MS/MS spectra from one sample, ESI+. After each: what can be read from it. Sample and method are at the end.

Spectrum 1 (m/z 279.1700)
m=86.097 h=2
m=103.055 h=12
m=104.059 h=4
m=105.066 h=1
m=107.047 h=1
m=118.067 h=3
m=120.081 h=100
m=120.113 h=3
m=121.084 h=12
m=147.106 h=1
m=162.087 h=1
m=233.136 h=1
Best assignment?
Neutral formula C15H22N2O3 ([M+H]+); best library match Phenylalanylisoleucine, SMILES C(C)C(C)C(NC(=O)C(N)Cc1ccccc1)C(=O)O. The isomer H-Phe-Leu-OH (CC(C)CC(NC(=O)C(N)Cc1ccccc1)C(=O)O) fits about as well. Retention 2.9 min.
Annotated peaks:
86.097: C5H12N+ (loss of C10H11NO3)
103.055: C8H7+ (loss of C7H16N2O3)
120.081: C8H10N+ (loss of C7H13NO3)

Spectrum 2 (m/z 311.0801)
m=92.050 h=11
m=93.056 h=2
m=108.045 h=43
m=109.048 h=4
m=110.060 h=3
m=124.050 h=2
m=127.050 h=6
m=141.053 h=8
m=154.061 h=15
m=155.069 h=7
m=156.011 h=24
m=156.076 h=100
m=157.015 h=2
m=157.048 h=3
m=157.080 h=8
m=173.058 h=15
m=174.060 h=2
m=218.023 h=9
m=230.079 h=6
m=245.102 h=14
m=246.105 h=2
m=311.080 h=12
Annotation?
The ion is C12H15N4O4S+. Confidence 1.00. Retention 3.8 min.
Annotated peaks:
92.050: C6H6N+
108.045: C6H6NO+
127.050: C5H7N2O2+ (loss of C7H8N2O2S)
154.061: C6H8N3O2+ (loss of C6H7NO2S)
156.011: C6H6NO2S+ (loss of C6H9N3O2)
156.076: C6H10N3O2+ (loss of C6H5NO2S)
173.058: C9H7N3O+•
218.023: C6H8N3O4S+ (loss of C6H7N)
245.102: C12H13N4O2+ (loss of H2O2S)
311.080: precursor

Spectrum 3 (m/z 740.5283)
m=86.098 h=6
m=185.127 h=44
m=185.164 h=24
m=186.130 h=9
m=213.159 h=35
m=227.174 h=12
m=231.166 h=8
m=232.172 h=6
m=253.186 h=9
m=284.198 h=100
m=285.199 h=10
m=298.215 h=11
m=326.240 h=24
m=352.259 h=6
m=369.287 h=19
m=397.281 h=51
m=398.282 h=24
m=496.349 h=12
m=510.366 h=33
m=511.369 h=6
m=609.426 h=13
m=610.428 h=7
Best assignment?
Likely formula C37H69N7O8 ([M+H]+, ion C37H70N7O8+). Confidence 0.93. Retention 4.5 min.
Annotated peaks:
185.127: C9H17N2O2+
185.164: C10H21N2O+
213.159: C11H21N2O2+
227.174: C12H23N2O2+
253.186: C9H25N4O4+
298.215: C20H28NO+
326.240: C12H32N5O5+
352.259: C19H34N3O3+
397.281: C20H37N4O4+
496.349: C25H46N5O5+
609.426: C35H55N5O4+•

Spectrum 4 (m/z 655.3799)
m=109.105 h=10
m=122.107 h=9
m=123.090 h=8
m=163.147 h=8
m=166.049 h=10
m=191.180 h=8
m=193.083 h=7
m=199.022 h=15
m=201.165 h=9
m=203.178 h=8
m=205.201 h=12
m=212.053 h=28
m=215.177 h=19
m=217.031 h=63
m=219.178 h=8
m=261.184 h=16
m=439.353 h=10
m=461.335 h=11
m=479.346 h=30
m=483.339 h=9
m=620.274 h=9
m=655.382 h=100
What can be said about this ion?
The ion is C36H56NaO9+. Confidence 0.96. Retention 6.1 min.
Ranked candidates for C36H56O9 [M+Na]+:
Calenduloside E, CC1(C)CCC2(C(=O)O)CCC3(C)C(=CCC4C5(C)CCC(OC6OC(C(=O)O)C(O)C(O)C6O)C(C)(C)C5CCC43C)C2C1 (0.07)
CC1CCC2(C(=O)O)CCC3(C)C4=CCC5C(C)(C)C(OC6OC(C(=O)O)C(O)C(O)C6O)CCC5(C)C4CCC3(C)C2C1C (0.04)
something else (0.89)
Annotated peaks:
163.147: C12H19+
193.083: C9H14NaO3+
199.022: C6H8NaO6+
203.178: C15H23+
217.031: C6H10NaO7+
261.184: C17H25O2+
439.353: C28H48NaO2+
655.382: precursor

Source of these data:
Species: Mus musculus
Acquired on: impact
Study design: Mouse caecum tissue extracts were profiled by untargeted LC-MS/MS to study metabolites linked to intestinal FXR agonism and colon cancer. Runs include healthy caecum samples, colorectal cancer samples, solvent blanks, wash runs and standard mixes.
Health: healthy
Method: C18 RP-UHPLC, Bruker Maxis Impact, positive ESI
Extract: methanol-water (1:1)
Material: caecum tissue
Dataset: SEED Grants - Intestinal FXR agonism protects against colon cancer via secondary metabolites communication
